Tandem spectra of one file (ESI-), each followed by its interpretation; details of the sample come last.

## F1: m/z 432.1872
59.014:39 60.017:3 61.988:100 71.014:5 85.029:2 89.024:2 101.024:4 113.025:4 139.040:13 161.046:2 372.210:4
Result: Tentative composition C19H30NO10-. Estimated probability 0.78. CE 27.5.
Assigned peaks: 59.014 C2H3O2- | 71.014 C3H3O2- | 139.040 C7H7O3-

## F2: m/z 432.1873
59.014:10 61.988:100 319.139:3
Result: Tentative composition C19H30NO10-. Estimated probability 0.78. CE 27.5.
Assigned peaks: 59.014 C2H3O2-

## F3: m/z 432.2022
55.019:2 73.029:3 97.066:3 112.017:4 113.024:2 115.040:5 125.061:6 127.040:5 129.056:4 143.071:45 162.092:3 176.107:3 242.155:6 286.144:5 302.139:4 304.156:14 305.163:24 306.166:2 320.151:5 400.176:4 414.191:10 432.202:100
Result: Tentative composition C23H30NO7-. Estimated probability 0.88. CE 27.5.
Assigned peaks: 55.019 C3H3O- | 73.029 C3H5O2- | 97.066 C6H9O- | 113.024 C5H5O3- | 115.040 C5H7O3- | 125.061 C7H9O2- | 127.040 C6H7O3- | 129.056 C6H9O3- | 143.071 C7H11O3- | 162.092 C10H12NO- | 176.107 C11H14NO- | 242.155 C16H20NO- (loss of C7H10O6) | 286.144 C17H20NO3- (loss of C6H10O4) | 304.156 C17H22NO4- (loss of C6H8O3) | 305.163 C17H23NO4-• | 320.151 C17H22NO5- (loss of C6H8O2) | 400.176 C22H26NO6- (loss of CH4O) | 414.191 C23H28NO6- (loss of H2O) | 432.202 C23H30NO7- precursor

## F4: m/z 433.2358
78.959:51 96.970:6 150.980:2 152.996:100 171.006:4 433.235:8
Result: Ion C21H38O7P-, likely [M-H]- of C21H39O7P; structure open. Estimated probability 1.00. CE 27.5.
Assigned peaks: 78.959 O3P- | 96.970 H2O4P- | 152.996 C3H6O5P- | 171.006 C3H8O6P- | 433.235 C21H38O7P- precursor

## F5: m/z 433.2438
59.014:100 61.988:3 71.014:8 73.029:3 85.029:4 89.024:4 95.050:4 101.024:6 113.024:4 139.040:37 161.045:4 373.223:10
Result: The ion is C21H37O9-. Estimated probability 0.99. CE 27.5.
Assigned peaks: 59.014 C2H3O2- | 71.014 C3H3O2- | 89.024 C3H5O3- | 95.050 C6H7O- | 101.024 C4H5O3- | 139.040 C7H7O3- | 161.045 C6H9O5- | 373.223 C19H33O7- (loss of C2H4O2)

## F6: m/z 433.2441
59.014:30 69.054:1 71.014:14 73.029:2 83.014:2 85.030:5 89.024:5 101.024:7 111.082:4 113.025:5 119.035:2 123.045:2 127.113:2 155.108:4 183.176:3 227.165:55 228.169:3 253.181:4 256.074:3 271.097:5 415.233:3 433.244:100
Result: Ion C21H37O9-, likely [M-H]- of C21H38O9; structure open. Estimated probability 0.96. CE 27.5.
Assigned peaks: 59.014 C2H3O2- | 71.014 C3H3O2- | 83.014 C4H3O2- | 85.030 C4H5O2- | 89.024 C3H5O3- | 101.024 C4H5O3- | 111.082 C7H11O- | 113.025 C5H5O3- | 127.113 C8H15O- | 155.108 C9H15O2- | 183.176 C12H23O- | 227.165 C13H23O3- | 253.181 C15H25O3- (loss of C6H12O6) | 415.233 C21H35O8- (loss of H2O) | 433.244 C21H37O9- precursor

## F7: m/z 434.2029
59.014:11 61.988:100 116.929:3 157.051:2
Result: Level 4: C19H32NO10-. CE 27.5.
Assigned peaks: 59.014 C2H3O2-

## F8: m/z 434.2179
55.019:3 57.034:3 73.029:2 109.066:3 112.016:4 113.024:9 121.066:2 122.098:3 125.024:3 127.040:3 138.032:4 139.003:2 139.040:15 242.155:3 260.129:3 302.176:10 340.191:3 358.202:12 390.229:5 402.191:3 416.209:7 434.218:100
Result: The ion is C23H32NO7-. Estimated probability 1.00. CE 27.5.
Assigned peaks: 55.019 C3H3O- | 57.034 C3H5O- | 73.029 C3H5O2- | 109.066 C7H9O- | 112.016 C5H4O3-• | 113.024 C5H5O3- | 121.066 C8H9O- | 122.098 C8H12N- | 125.024 C6H5O3- | 127.040 C6H7O3- | 138.032 C7H6O3-• | 139.040 C7H7O3- | 242.155 C16H20NO- (loss of C7H12O6) | 260.129 C15H18NO3- (loss of C8H14O4) | 302.176 C18H24NO3- (loss of C5H8O4) | 340.191 C21H26NO3- (loss of C2H6O4) | 358.202 C21H28NO4- (loss of C2H4O3) | 390.229 C22H32NO5- (loss of CO2) | 402.191 C22H28NO6- (loss of CH4O) | 416.209 C23H30NO6- (loss of H2O) | 434.218 C23H32NO7- precursor

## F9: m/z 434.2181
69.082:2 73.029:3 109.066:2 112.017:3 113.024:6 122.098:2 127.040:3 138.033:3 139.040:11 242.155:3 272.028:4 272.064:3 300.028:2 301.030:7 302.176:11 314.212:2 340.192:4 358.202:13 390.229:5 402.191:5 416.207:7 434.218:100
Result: The ion is C23H32NO7-. Estimated probability 1.00. CE 27.5.
Assigned peaks: 73.029 C3H5O2- | 109.066 C7H9O- | 112.017 C5H4O3-• | 113.024 C5H5O3- | 122.098 C8H12N- | 127.040 C6H7O3- | 138.033 C7H6O3-• | 139.040 C7H7O3- | 242.155 C16H20NO- (loss of C7H12O6) | 302.176 C18H24NO3- (loss of C5H8O4) | 314.212 C20H28NO2- (loss of C3H4O5) | 340.192 C21H26NO3- (loss of C2H6O4) | 358.202 C21H28NO4- (loss of C2H4O3) | 390.229 C22H32NO5- (loss of CO2) | 402.191 C22H28NO6- (loss of CH4O) | 416.207 C23H30NO6- (loss of H2O) | 434.218 C23H32NO7- precursor

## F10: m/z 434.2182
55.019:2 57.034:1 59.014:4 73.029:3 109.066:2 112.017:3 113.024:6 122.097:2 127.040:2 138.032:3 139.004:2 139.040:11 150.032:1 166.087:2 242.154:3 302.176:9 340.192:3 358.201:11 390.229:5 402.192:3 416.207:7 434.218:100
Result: The ion is C23H32NO7-. Estimated probability 1.00. CE 27.5.
Assigned peaks: 55.019 C3H3O- | 57.034 C3H5O- | 59.014 C2H3O2- | 73.029 C3H5O2- | 109.066 C7H9O- | 112.017 C5H4O3-• | 113.024 C5H5O3- | 122.097 C8H12N- | 127.040 C6H7O3- | 138.032 C7H6O3-• | 139.040 C7H7O3- | 150.032 C8H6O3-• | 166.087 C9H12NO2- | 242.154 C16H20NO- (loss of C7H12O6) | 302.176 C18H24NO3- (loss of C5H8O4) | 340.192 C21H26NO3- (loss of C2H6O4) | 358.201 C21H28NO4- (loss of C2H4O3) | 390.229 C22H32NO5- (loss of CO2) | 402.192 C22H28NO6- (loss of CH4O) | 416.207 C23H30NO6- (loss of H2O) | 434.218 C23H32NO7- precursor

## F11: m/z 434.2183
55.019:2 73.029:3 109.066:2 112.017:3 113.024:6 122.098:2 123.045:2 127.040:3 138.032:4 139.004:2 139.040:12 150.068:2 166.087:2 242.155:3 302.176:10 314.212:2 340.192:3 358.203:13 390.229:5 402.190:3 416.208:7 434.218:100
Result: The ion is C23H32NO7-. Estimated probability 1.00. CE 27.5.
Assigned peaks: 55.019 C3H3O- | 73.029 C3H5O2- | 109.066 C7H9O- | 112.017 C5H4O3-• | 113.024 C5H5O3- | 122.098 C8H12N- | 123.045 C7H7O2- | 127.040 C6H7O3- | 138.032 C7H6O3-• | 139.040 C7H7O3- | 150.068 C9H10O2-• | 166.087 C9H12NO2- | 242.155 C16H20NO- (loss of C7H12O6) | 302.176 C18H24NO3- (loss of C5H8O4) | 314.212 C20H28NO2- (loss of C3H4O5) | 340.192 C21H26NO3- (loss of C2H6O4) | 358.203 C21H28NO4- (loss of C2H4O3) | 390.229 C22H32NO5- (loss of CO2) | 416.208 C23H30NO6- (loss of H2O) | 434.218 C23H32NO7- precursor

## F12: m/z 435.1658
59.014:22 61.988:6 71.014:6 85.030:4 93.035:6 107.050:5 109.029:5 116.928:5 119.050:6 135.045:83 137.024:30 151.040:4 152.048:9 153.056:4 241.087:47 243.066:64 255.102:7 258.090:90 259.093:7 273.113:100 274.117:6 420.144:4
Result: Ion C22H27O9-, likely [M-H]- of C22H28O9; structure open. Estimated probability 0.97. CE 27.5.
Assigned peaks: 59.014 C2H3O2- | 71.014 C3H3O2- | 93.035 C6H5O- | 107.050 C7H7O- | 109.029 C6H5O2- | 119.050 C8H7O- | 135.045 C8H7O2- | 137.024 C7H5O3- | 153.056 C8H9O3- | 241.087 C15H13O3- (loss of C7H14O6) | 243.066 C14H11O4- (loss of C8H16O5) | 255.102 C16H15O3- (loss of C6H12O6) | 258.090 C15H14O4-• | 273.113 C16H17O4- (loss of C6H10O5)

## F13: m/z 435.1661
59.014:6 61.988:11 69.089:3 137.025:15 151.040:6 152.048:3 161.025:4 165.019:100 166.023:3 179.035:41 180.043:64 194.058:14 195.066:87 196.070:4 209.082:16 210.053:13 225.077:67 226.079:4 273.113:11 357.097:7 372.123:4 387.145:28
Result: The ion is C22H27O9-. Estimated probability 1.00. CE 27.5.
Assigned peaks: 59.014 C2H3O2- | 137.025 C7H5O3- | 151.040 C8H7O3- | 161.025 C9H5O3- | 165.019 C8H5O4- | 179.035 C9H7O4- | 180.043 C9H8O4-• | 194.058 C10H10O4-• | 195.066 C10H11O4- | 209.082 C11H13O4- | 210.053 C10H10O5-• | 225.077 C11H13O5- | 273.113 C16H17O4- (loss of C6H10O5) | 387.145 C21H23O7- (loss of CH4O2)

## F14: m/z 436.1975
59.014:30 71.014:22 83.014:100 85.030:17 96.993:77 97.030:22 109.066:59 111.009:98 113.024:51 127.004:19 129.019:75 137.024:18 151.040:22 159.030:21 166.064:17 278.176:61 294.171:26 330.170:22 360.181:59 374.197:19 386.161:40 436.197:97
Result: Tentative composition C22H30NO8-. Estimated probability 0.88. CE 27.5.
Assigned peaks: 59.014 C2H3O2- | 71.014 C3H3O2- | 83.014 C4H3O2- | 85.030 C4H5O2- | 96.993 C4HO3- | 97.030 C5H5O2- | 109.066 C7H9O- | 111.009 C5H3O3- | 113.024 C5H5O3- | 127.004 C5H3O4- | 129.019 C5H5O4- | 137.024 C7H5O3- | 151.040 C8H7O3- | 159.030 C6H7O5- | 166.064 C9H10O3-• | 278.176 C16H24NO3- (loss of C6H6O5) | 294.171 C16H24NO4- (loss of C6H6O4) | 330.170 C19H24NO4- (loss of C3H6O4) | 360.181 C20H26NO5- (loss of C2H4O3) | 374.197 C21H28NO5- (loss of CH2O3) | 386.161 C21H24NO6- (loss of CH6O2) | 436.197 C22H30NO8- precursor

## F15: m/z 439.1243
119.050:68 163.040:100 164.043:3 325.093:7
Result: Ion C20H23O11-, likely [M-H]- of C20H24O11; structure open. Estimated probability 0.93. CE 27.5.
Assigned peaks: 119.050 C8H7O- | 163.040 C9H7O3- | 325.093 C15H17O8- (loss of C5H6O3)

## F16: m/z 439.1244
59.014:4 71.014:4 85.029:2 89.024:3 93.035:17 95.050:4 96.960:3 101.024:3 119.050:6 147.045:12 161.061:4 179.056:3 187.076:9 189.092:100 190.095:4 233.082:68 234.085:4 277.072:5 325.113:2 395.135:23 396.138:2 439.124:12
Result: Ion C20H23O11-, likely [M-H]- of C20H24O11; structure open. Estimated probability 0.98. CE 27.5.
Assigned peaks: 71.014 C3H3O2- | 93.035 C6H5O- | 119.050 C8H7O- | 147.045 C9H7O2- | 187.076 C12H11O2- | 189.092 C12H13O2- | 233.082 C13H13O4- | 277.072 C14H13O6- (loss of C6H10O5) | 395.135 C19H23O9- (loss of CO2) | 439.124 C20H23O11- precursor

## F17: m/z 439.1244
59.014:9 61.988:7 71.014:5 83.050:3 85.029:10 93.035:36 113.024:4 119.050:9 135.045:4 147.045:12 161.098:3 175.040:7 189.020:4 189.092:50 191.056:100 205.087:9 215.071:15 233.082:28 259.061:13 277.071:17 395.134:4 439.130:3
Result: Ion C20H23O11-, likely [M-H]- of C20H24O11; structure open. Estimated probability 0.97. CE 27.5.
Ranked candidates for C20H24O11 [M-H]-: 15% CCC1C(=O)OC23C=CC4C(C(=O)OC5OC(CO)C(O)C(O)C5O)=COC(OC12)C43 | 85% something else
Assigned peaks: 59.014 C2H3O2- | 71.014 C3H3O2- | 85.029 C4H5O2- | 93.035 C6H5O- | 113.024 C5H5O3- | 119.050 C8H7O- | 135.045 C8H7O2- | 147.045 C9H7O2- | 175.040 C10H7O3- | 189.092 C12H13O2- | 191.056 C7H11O6- | 205.087 C12H13O3- | 215.071 C13H11O3- | 233.082 C13H13O4- | 259.061 C14H11O5- (loss of C6H12O6) | 277.071 C14H13O6- (loss of C6H10O5) | 395.134 C19H23O9- (loss of CO2) | 439.130 C20H23O11- precursor

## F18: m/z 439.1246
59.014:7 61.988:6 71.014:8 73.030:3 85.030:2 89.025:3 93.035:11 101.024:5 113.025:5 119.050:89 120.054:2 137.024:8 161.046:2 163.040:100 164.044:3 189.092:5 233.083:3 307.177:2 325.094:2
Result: Ion C20H23O11-, likely [M-H]- of C20H24O11; structure open. Estimated probability 0.91. CE 27.5.
Assigned peaks: 59.014 C2H3O2- | 71.014 C3H3O2- | 93.035 C6H5O- | 101.024 C4H5O3- | 113.025 C5H5O3- | 119.050 C8H7O- | 137.024 C7H5O3- | 163.040 C9H7O3- | 189.092 C12H13O2-

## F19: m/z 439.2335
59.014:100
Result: Best formula C23H36O8 as [M-H]-; not identified further. CE 27.5.
Assigned peaks: 59.014 C2H3O2-

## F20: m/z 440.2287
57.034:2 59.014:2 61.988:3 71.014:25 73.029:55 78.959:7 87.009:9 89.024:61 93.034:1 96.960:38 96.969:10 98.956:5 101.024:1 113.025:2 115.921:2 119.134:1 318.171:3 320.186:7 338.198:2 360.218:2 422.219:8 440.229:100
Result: The ion is C22H34NO8-. Estimated probability 0.91. CE 27.5.
Assigned peaks: 71.014 C3H3O2- | 73.029 C3H5O2- | 87.009 C3H3O3- | 89.024 C3H5O3- | 318.171 C18H24NO4- (loss of C4H10O4) | 320.186 C18H26NO4- (loss of C4H8O4) | 422.219 C22H32NO7- (loss of H2O) | 440.229 C22H34NO8- precursor

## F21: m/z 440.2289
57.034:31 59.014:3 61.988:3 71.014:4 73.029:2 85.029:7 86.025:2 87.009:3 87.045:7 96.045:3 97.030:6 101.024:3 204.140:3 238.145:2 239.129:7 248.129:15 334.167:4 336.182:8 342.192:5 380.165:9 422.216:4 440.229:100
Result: Tentative composition C22H34NO8-. Estimated probability 0.84. CE 27.5.
Assigned peaks: 57.034 C3H5O- | 59.014 C2H3O2- | 71.014 C3H3O2- | 73.029 C3H5O2- | 85.029 C4H5O2- | 86.025 C3H4NO2- | 87.009 C3H3O3- | 87.045 C4H7O2- | 96.045 C5H6NO- | 97.030 C5H5O2- | 101.024 C4H5O3- | 204.140 C13H18NO- | 238.145 C13H20NO3- | 239.129 C13H19O4- | 248.129 C14H18NO3- (loss of C8H16O5) | 334.167 C18H24NO5- (loss of C4H10O3) | 336.182 C18H26NO5- (loss of C4H8O3) | 342.192 C17H28NO6- (loss of C5H6O2) | 440.229 C22H34NO8- precursor

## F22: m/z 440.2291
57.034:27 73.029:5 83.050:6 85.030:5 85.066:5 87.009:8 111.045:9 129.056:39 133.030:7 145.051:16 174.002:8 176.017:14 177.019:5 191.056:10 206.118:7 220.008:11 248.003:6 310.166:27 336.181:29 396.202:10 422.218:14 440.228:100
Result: Tentative composition C22H34NO8-. Estimated probability 0.62. CE 27.5.
Assigned peaks: 57.034 C3H5O- | 73.029 C3H5O2- | 83.050 C5H7O- | 85.030 C4H5O2- | 85.066 C5H9O- | 87.009 C3H3O3- | 111.045 C6H7O2- | 129.056 C6H9O3- | 133.030 C8H5O2- | 145.051 C6H9O4- | 191.056 C7H11O6- | 310.166 C16H24NO5- (loss of C6H10O3) | 336.181 C18H26NO5- (loss of C4H8O3) | 396.202 C20H30NO7- (loss of C2H4O) | 422.218 C22H32NO7- (loss of H2O) | 440.228 C22H34NO8- precursor

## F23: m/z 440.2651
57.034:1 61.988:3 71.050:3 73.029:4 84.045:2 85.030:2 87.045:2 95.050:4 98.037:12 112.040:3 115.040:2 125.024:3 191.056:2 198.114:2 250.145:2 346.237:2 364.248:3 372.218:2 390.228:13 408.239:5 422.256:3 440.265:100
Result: Tentative composition C23H38NO7-. Estimated probability 0.86. CE 27.5.
Assigned peaks: 57.034 C3H5O- | 71.050 C4H7O- | 73.029 C3H5O2- | 84.045 C4H6NO- | 85.030 C4H5O2- | 87.045 C4H7O2- | 95.050 C6H7O- | 112.040 C5H6NO2- | 115.040 C5H7O3- | 125.024 C6H5O3- | 191.056 C7H11O6- | 198.114 C10H16NO3- | 250.145 C14H20NO3- (loss of C9H18O4) | 372.218 C22H30NO4- (loss of CH8O3) | 390.228 C22H32NO5- (loss of CH6O2) | 408.239 C22H34NO6- (loss of CH4O) | 422.256 C23H36NO6- (loss of H2O) | 440.265 C23H38NO7- precursor

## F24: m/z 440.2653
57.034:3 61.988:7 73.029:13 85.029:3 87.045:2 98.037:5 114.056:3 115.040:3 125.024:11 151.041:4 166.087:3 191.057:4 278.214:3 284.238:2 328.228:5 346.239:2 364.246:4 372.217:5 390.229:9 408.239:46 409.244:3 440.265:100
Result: The ion is C23H38NO7-. Estimated probability 0.95. CE 27.5.
Assigned peaks: 57.034 C3H5O- | 73.029 C3H5O2- | 85.029 C4H5O2- | 87.045 C4H7O2- | 114.056 C5H8NO2- | 115.040 C5H7O3- | 125.024 C6H5O3- | 151.041 C8H7O3- | 166.087 C9H12NO2- | 191.057 C7H11O6- | 278.214 C17H28NO2- (loss of C6H10O5) | 284.238 C20H30N- (loss of C3H8O7) | 328.228 C21H30NO2- (loss of C2H8O5) | 346.239 C21H32NO3- (loss of C2H6O4) | 372.217 C19H32O7-• | 390.229 C22H32NO5- (loss of CH6O2) | 408.239 C22H34NO6- (loss of CH4O) | 440.265 C23H38NO7- precursor

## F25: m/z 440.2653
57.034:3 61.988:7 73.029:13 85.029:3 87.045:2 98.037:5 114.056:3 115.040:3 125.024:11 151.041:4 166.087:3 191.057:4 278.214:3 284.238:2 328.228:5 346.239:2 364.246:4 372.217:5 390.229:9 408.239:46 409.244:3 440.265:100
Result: The ion is C23H38NO7-. Estimated probability 0.95. CE 27.5.
Assigned peaks: 57.034 C3H5O- | 73.029 C3H5O2- | 85.029 C4H5O2- | 87.045 C4H7O2- | 114.056 C5H8NO2- | 115.040 C5H7O3- | 125.024 C6H5O3- | 151.041 C8H7O3- | 166.087 C9H12NO2- | 191.057 C7H11O6- | 278.214 C17H28NO2- (loss of C6H10O5) | 284.238 C20H30N- (loss of C3H8O7) | 328.228 C21H30NO2- (loss of C2H8O5) | 346.239 C21H32NO3- (loss of C2H6O4) | 372.217 C19H32O7-• | 390.229 C22H32NO5- (loss of CH6O2) | 408.239 C22H34NO6- (loss of CH4O) | 440.265 C23H38NO7- precursor

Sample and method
Organism listed for the study: Stemona japonica
Mass spectrometer: Q Exactive
Data set: Reference metabolome of Stemona japonica, several tissues, redundant spectra removed
